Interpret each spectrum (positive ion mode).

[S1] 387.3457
57.0340 57 = C3H5O+, 69.0702 86 = C5H9+, 75.0443 52,
81.0700 88 = C6H9+, 83.0856 85 = C6H11+, 93.0546 48,
95.0855 96 = C7H11+, 97.1012 100 = C7H13+, 109.1012 61 = C8H13+,
111.1168 45 = C8H15+
Result: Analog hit: MG 24:1 | [M+H]+ | delta -54.0470 | -C4H6. So [M+H]+ of C23H46O4. The link is tentative. RT = 340 s

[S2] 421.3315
67.0546 53 = C5H7+, 81.0700 86 = C6H9+, 93.0699 31 = C7H9+,
95.0855 100 = C7H11+, 107.0855 33 = C8H11+, 109.1011 55 = C8H13+,
121.1011 48, 135.1167 32, 385.3090 23 = C26H41O2+ (2 H2O lost),
403.3572 25
Result: The ion is C26H45O4+. (p = 0.91). RT = 340 s

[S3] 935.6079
60.0813 3, 86.0965 15 = C5H12N+, 104.1070 100 = C5H14NO+,
125.0000 4, 184.0733 98 = C5H15NO4P+, 285.2429 2,
450.2975 10 = C22H45NO6P+, 468.3082 53 = C22H47NO7P+
Result: The ion is C44H93N2O14P2+. Likely class: Glycerophospholipids. (p = 0.98). RT = 341 s

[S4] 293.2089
67.0546 39 = C5H7+, 81.0700 63 = C6H9+, 93.0699 28 = C7H9+,
95.0855 73 = C7H11+, 107.0855 28 = C8H11+, 109.1012 44 = C8H13+,
121.1011 30, 123.1167 19 = C9H15+, 135.1167 20,
293.2083 100 = C16H30NaO3+ precursor
Result: Best formula C16H30O3 as [M+Na]+; not identified further. RT = 345 s

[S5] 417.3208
67.0546 32 = C5H7+, 81.0701 69 = C6H9+, 83.0856 23 = C6H11+,
95.0855 95 = C7H11+, 109.1012 66 = C8H13+, 121.1011 36,
123.1166 25 = C9H15+, 289.2525 56, 307.2631 100 = C20H35O2+,
381.3001 59
Result: Level 3: related to MG 16:1, with +C4H8O2 (+88.0524 Da). So [M+H]+ of C23H44O6. Treat the relationship as a lead only. RT = 346 s

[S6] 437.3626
67.0546 45 = C5H7+, 69.0702 36 = C5H9+, 81.0700 86 = C6H9+,
83.0856 30 = C6H11+, 95.0855 100 = C7H11+, 107.0855 33 = C8H11+,
109.1012 62 = C8H13+, 121.1012 44, 135.1167 36,
401.3422 41 = C27H45O2+ (2 H2O lost)
Result: The ion is C27H49O4+. (p = 0.99). RT = 347 s

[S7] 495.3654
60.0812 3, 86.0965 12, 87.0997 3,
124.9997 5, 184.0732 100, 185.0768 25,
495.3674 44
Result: Not annotated. RT = 347 s

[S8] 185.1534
69.0702 100 = C5H9+, 83.0856 26 = C6H11+, 87.0998 45,
93.0699 30 = C7H9+ (C4H12O2 lost), 95.0855 26 = C7H11+ (C4H10O2 lost), 97.0648 35 = C6H9O+ (C5H12O lost),
107.0855 33 = C8H11+ (C3H10O2 lost), 124.9997 21, 135.1167 73,
153.1273 52 = C10H17O+ (CH4O lost)
Result: The ion is C11H21O2+. (p = 1.00). RT = 359 s

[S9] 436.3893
67.0546 2, 81.0700 5 = C6H9+, 95.0855 4 = C7H11+,
100.0757 70 = C5H10NO+, 320.2947 100 = C21H38NO+, 419.3643 3,
436.3905 96 = C26H50N3O2+ precursor
Result: Likely formula C26H49N3O2 ([M+H]+, ion C26H50N3O2+). (p = 0.97). RT = 364 s.
Chance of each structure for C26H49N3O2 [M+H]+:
19% CCCCCC=CCC=CCCCCCCCC(=O)NCCCNCCCNC(C)=O (in silico)
81% something else

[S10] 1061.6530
86.0965 15 = C5H12N+, 104.1070 100 = C5H14NO+, 146.9817 13 = C2H5NaO4P+,
337.2735 3, 483.2482 24, 542.3210 14
Result: The ion is C52H100N2NaO14P2+. Likely class: Glycerophospholipids. (p = 0.91). RT = 364 s

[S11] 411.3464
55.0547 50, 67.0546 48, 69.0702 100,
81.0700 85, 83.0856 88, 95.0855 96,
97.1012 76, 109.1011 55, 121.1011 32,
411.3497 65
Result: Unassigned. RT = 364 s

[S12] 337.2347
55.0547 5 = C4H7+, 67.0546 13 = C5H7+, 69.0702 9 = C5H9+,
81.0701 17 = C6H9+, 83.0857 6 = C6H11+, 93.0699 6 = C7H9+,
95.0855 16 = C7H11+, 109.1012 8 = C8H13+, 121.1011 5,
337.2352 100 = C18H34NaO4+ precursor
Result: Tentative composition C18H34NaO4+. (p = 0.53). RT = 365 s

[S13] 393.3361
55.0547 47 = C4H7+, 67.0546 27 = C5H7+, 69.0702 100 = C5H9+,
81.0700 53 = C6H9+, 83.0857 90 = C6H11+, 95.0855 56 = C7H11+,
97.1012 79 = C7H13+, 109.1012 33 = C8H13+, 111.1168 27 = C8H15+,
393.3367 55 = C25H45O3+ precursor
Result: The ion is C25H45O3+. Likely class: Glycerolipids. (p = 1.00). RT = 366 s

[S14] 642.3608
69.0702 7 = C5H9+, 81.0701 7 = C6H9+, 83.0857 7 = C6H11+,
95.0855 8 = C7H11+, 97.1012 6 = C7H13+, 122.0599 9 = C7H8NO+,
188.0917 16 = C8H14NO4+, 220.0370 25 = C7H11NO5P+, 286.0684 6 = C8H17NO8P+,
339.2893 100 = C21H39O3+
Result: Ion C29H57NO12P+; neutral C29H56NO12P, RDBE 3; structure open. RT = 369 s

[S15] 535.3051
79.0544 13 = C6H7+, 91.0542 15 = C7H7+, 93.0699 88 = C7H9+,
95.0855 16 = C7H11+, 105.0335 100 = C7H5O+, 107.0855 84 = C8H11+,
135.1167 34, 255.0650 31 = C15H11O4+, 309.1121 13 = C19H17O4+,
327.1225 96 = C19H19O5+
Result: Tentative composition C33H43O6+. (p = 0.70). RT = 370 s

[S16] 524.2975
67.0546 7 = C5H7+, 69.0702 15 = C5H9+, 81.0700 11 = C6H9+,
83.0857 13 = C6H11+, 95.0855 12 = C7H11+, 97.1012 10 = C7H13+,
109.1012 7 = C8H13+, 121.1012 8, 135.1167 8,
339.2894 100 = C21H39O3+
Result: The ion is C24H47NO9P+. Likely class: Glycerophospholipids. (p = 1.00). RT = 370 s

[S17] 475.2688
81.0701 41 = C6H9+, 93.0699 63 = C7H9+, 95.0855 70 = C7H11+,
107.0855 37 = C8H11+, 109.1012 47 = C8H13+, 119.0855 35 = C9H11+,
121.1012 62, 125.0233 41 = C6H5O3+, 161.1325 39 = C12H17+,
185.0444 100 = C8H9O5+
Result: The ion is C27H39O7+. Likely class: Prenol lipids. (p = 0.99). RT = 371 s

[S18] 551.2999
69.0702 14 = C5H9+, 81.0701 21 = C6H9+, 95.0855 13 = C7H11+,
137.0233 100 = C7H5O3+, 231.0652 21 = C13H11O4+, 249.0758 23 = C13H13O5+,
341.2108 11 = C22H29O3+, 373.2009 42 = C22H29O5+, 465.2271 46 = C28H33O6+ (C5H10O lost),
483.2375 21 = C28H35O7+ (C5H8 lost)
Result: Likely formula C33H42O7 ([M+H]+, ion C33H43O7+). (p = 0.92). RT = 374 s.
Chance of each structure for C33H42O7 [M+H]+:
8% CC(C)=CCC1CC23CC(C(C)(C)O)OC2=C(C(=O)c2ccc(O)c(O)c2)C(=O)C(CC=C(C)C)(C3=O)C1(C)C (in silico)
3% CC(C)=CCC1CC2(CC=C(C)C)C(=O)C(C(=O)c3ccc(O)c(O)c3)(C(=O)C3=C2OC(C(C)(C)O)C3)C1(C)C (in silico)
89% something else

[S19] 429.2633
81.0700 65 = C6H9+, 95.0855 76 = C7H11+, 99.0804 42 = C6H11O+,
119.0855 36 = C9H11+, 123.0804 51 = C8H11O+, 133.1011 33 = C10H13+,
141.0909 41 = C8H13O2+, 185.0444 69 = C8H9O5+, 189.1636 100 = C14H21+,
429.2622 56 = C26H37O5+ precursor
Result: The ion is C26H37O5+. (p = 0.98). RT = 374 s

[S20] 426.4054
72.0445 3, 72.0811 6 = C4H10N+, 95.0856 4,
100.0757 100 = C5H10NO+, 171.1495 3, 296.2942 5 = C19H38NO+,
310.3107 16 = C20H40NO+, 338.2748 3, 409.3784 5 = C25H49N2O2+ (NH3 lost),
426.4054 100 = C25H52N3O2+ precursor
Result: Formula only (level 4): C25H51N3O2, [M+H]+. RT = 377 s

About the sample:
Source given for the study: environmental samples
MS platform: Q Exactive
Sample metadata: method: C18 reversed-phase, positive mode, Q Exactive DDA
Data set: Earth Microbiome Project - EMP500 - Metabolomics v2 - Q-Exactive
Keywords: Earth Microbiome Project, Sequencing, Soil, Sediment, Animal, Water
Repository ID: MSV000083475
